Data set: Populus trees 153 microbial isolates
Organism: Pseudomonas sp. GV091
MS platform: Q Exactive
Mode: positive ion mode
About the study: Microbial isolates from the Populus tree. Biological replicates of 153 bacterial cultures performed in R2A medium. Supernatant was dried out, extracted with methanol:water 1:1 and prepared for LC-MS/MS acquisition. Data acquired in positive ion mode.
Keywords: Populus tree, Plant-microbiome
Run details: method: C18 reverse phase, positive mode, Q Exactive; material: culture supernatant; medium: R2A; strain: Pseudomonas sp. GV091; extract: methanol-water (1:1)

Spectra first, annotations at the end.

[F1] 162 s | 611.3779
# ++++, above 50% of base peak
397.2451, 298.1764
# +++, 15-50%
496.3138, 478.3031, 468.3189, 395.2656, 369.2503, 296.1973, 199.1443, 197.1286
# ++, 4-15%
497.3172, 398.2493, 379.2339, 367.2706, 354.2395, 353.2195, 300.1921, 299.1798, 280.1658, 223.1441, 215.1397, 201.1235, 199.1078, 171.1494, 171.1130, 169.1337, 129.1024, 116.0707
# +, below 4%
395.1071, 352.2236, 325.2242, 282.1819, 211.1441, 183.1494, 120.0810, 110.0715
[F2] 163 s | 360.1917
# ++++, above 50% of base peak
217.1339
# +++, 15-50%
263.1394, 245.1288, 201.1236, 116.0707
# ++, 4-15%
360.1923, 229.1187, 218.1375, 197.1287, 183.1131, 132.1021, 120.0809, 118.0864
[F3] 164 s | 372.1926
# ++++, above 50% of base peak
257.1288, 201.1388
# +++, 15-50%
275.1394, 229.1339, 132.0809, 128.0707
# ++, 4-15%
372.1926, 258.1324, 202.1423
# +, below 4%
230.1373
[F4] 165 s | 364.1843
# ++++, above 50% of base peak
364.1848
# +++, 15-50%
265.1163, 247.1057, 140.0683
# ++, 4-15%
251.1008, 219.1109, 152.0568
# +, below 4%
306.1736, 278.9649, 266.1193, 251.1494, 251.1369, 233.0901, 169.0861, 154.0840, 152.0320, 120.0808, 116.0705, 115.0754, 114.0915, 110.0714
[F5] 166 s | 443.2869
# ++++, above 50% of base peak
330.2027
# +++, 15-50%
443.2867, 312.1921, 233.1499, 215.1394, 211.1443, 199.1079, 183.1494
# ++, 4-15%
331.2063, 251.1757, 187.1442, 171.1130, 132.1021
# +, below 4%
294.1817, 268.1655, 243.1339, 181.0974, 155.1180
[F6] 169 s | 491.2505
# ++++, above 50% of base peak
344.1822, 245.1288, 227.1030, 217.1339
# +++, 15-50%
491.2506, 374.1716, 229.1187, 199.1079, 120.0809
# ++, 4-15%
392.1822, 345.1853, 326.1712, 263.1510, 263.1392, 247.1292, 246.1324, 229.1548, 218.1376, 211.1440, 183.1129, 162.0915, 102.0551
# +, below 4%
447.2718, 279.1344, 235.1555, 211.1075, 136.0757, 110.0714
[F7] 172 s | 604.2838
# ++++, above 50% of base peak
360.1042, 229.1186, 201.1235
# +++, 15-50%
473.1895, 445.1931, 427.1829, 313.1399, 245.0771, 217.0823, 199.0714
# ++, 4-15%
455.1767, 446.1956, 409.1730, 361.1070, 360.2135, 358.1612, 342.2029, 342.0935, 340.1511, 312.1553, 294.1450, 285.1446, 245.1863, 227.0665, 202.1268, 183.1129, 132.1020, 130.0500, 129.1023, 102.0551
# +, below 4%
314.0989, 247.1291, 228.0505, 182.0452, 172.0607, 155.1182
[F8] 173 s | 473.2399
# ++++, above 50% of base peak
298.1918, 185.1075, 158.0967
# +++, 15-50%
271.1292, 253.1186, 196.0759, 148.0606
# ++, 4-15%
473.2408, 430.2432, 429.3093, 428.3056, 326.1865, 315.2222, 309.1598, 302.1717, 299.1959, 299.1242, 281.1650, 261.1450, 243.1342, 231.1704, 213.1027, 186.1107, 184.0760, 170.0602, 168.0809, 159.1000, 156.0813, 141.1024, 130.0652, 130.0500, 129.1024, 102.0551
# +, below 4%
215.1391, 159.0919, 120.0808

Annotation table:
F1 (611.3779): Likely formula C29H50N6O8 ([M+H]+, ion C29H51N6O8+).
Chance of each structure for C29H50N6O8 [M+H]+: CC(C)C(NC(=O)C(NC(=O)C1CCCN1C(=O)C(N)C(C)O)C(C)C)C(=O)NC(C(=O)N1CCCC1C(=O)O)C(C)C (in silico), p=19%; not listed, p=81%
Peak assignments: 116.0707: C5H10NO2+; 129.1024: C6H13N2O+; 169.1337: C9H17N2O+; 171.1130: C8H15N2O2+; 171.1494: C9H19N2O+; 197.1286: C10H17N2O2+; 199.1078: C9H15N2O3+; 199.1443: C10H19N2O2+; 201.1235: C9H17N2O3+; 215.1397: C10H19N2O3+; 223.1441: C12H19N2O2+; 280.1658: C14H22N3O3+; 296.1973: C15H26N3O3+; 298.1764: C14H24N3O4+; 300.1921: C14H26N3O4+; 353.2195: C17H29N4O4+; 354.2395: C18H32N3O4+; 369.2503: C18H33N4O4+; 397.2451: C19H33N4O5+; 468.3189: C23H42N5O5+; 478.3031: C24H40N5O5+; 496.3138: C24H42N5O6+
F2 (360.1917): Likely formula C19H25N3O4 ([M+H]+, ion C19H26N3O4+). Likely class: Polypeptides.
Chance of each structure for C19H25N3O4 [M+H]+: Pro-Phe-Pro, O=C(NC(Cc1ccccc1)C(=O)N1CCCC1C(=O)O)C1CCCN1, p=46%; Phe-Pro-Pro, NC(Cc1ccccc1)C(=O)N1CCCC1C(=O)N1CCCC1C(=O)O, p=19%; not listed, p=35%
Peak assignments: 116.0707: C5H10NO2+; 118.0864: C5H12NO2+; 120.0809: C8H10N+; 132.1021: C6H14NO2+; 183.1131: C9H15N2O2+; 197.1287: C10H17N2O2+; 201.1236: C9H17N2O3+; 217.1339: C13H17N2O+; 229.1187: C10H17N2O4+; 245.1288: C14H17N2O2+; 263.1394: C14H19N2O3+ (loss of C5H7NO); 360.1923: C19H26N3O4+ precursor
F3 (372.1926): Likely formula C20H25N3O4 ([M+H]+, ion C20H26N3O4+).
Peak assignments: 128.0707: C6H10NO2+; 132.0809: C9H10N+; 201.1388: C13H17N2+; 229.1339: C14H17N2O+; 257.1288: C15H17N2O2+; 275.1394: C15H19N2O3+ (loss of C5H7NO); 372.1926: C20H26N3O4+ precursor
F4 (364.1843): Likely formula C16H27N3O5 ([M+Na]+, ion C16H27N3NaO5+).
Peak assignments: 110.0714: C5H8N3+; 114.0915: C6H12NO+; 120.0808: C8H10N+; 140.0683: C5H11NNaO2+; 152.0320: C5H7NNaO3+; 219.1109: C10H16N2NaO2+; 233.0901: C10H14N2NaO3+; 247.1057: C11H16N2NaO3+; 251.1008: C10H16N2NaO4+; 251.1369: C11H20N2NaO3+; 265.1163: C11H18N2NaO4+ (loss of C5H9NO); 364.1848: C16H27N3NaO5+ precursor
F5 (443.2869): Likely formula C21H38N4O6 ([M+H]+, ion C21H39N4O6+).
Peak assignments: 132.1021: C6H14NO2+; 171.1130: C8H15N2O2+; 183.1494: C10H19N2O+; 187.1442: C9H19N2O2+; 199.1079: C9H15N2O3+; 211.1443: C11H19N2O2+; 215.1394: C10H19N2O3+; 233.1499: C10H21N2O4+; 251.1757: C14H23N2O2+; 312.1921: C15H26N3O4+; 330.2027: C15H28N3O5+; 443.2867: C21H39N4O6+ precursor
F6 (491.2505): Likely formula C24H34N4O7 ([M+H]+, ion C24H35N4O7+).
Chance of each structure for C24H34N4O7 [M+H]+: CC(C)C(NC(=O)C(CCC(=O)O)NC(=O)C1CCCN1C(=O)C(N)Cc1ccccc1)C(=O)O (in silico), p=23%; not listed, p=77%
Peak assignments: 102.0551: C4H8NO2+; 120.0809: C8H10N+; 162.0915: C10H12NO+; 183.1129: C9H15N2O2+; 199.1079: C9H15N2O3+; 211.1440: C11H19N2O2+; 217.1339: C13H17N2O+; 227.1030: C10H15N2O4+; 229.1187: C10H17N2O4+; 229.1548: C11H21N2O3+; 245.1288: C14H17N2O2+; 247.1292: C10H19N2O5+; 263.1392: C14H19N2O3+; 263.1510: C13H19N4O2+; 326.1712: C15H24N3O5+; 344.1822: C15H26N3O6+; 374.1716: C19H24N3O5+; 392.1822: C19H26N3O6+ (loss of C5H9NO); 491.2506: C24H35N4O7+ precursor
F7 (604.2838): Likely formula C25H41N5O12 ([M+H]+, ion C25H42N5O12+).
Peak assignments: 102.0551: C4H8NO2+; 129.1023: C6H13N2O+; 130.0500: C5H8NO3+; 132.1020: C6H14NO2+; 183.1129: C9H15N2O2+; 199.0714: C8H11N2O4+; 201.1235: C9H17N2O3+; 217.0823: C8H13N2O5+; 227.0665: C9H11N2O5+; 229.1186: C10H17N2O4+; 245.0771: C9H13N2O6+; 245.1863: C12H25N2O3+; 285.1446: C13H21N2O5+; 294.1450: C14H20N3O4+; 312.1553: C14H22N3O5+; 313.1399: C14H21N2O6+; 340.1511: C15H22N3O6+; 342.0935: C13H16N3O8+; 342.2029: C16H28N3O5+; 358.1612: C15H24N3O7+; 360.1042: C13H18N3O9+; 360.2135: C16H30N3O6+; 409.1730: C18H25N4O7+; 445.1931: C18H29N4O9+; 455.1767: C19H27N4O9+
F8 (473.2399): Likely formula C24H32N4O6 ([M+H]+, ion C24H33N4O6+).
Peak assignments: 102.0551: C4H8NO2+; 129.1024: C6H13N2O+; 130.0500: C5H8NO3+; 130.0652: C9H8N+; 141.1024: C7H13N2O+; 148.0606: C5H10NO4+; 156.0813: C11H10N+; 158.0967: C11H12N+; 168.0809: C12H10N+; 170.0602: C11H8NO+; 184.0760: C12H10NO+; 185.1075: C12H13N2+; 196.0759: C13H10NO+; 213.1027: C13H13N2O+; 231.1704: C11H23N2O3+; 243.1342: C11H19N2O4+; 253.1186: C12H17N2O4+; 261.1450: C11H21N2O5+; 271.1292: C12H19N2O5+; 281.1650: C18H21N2O+; 298.1918: C18H24N3O+; 299.1242: C13H19N2O6+; 302.1717: C13H24N3O5+; 309.1598: C19H21N2O2+; 326.1865: C19H24N3O2+; 473.2408: C24H33N4O6+ precursor
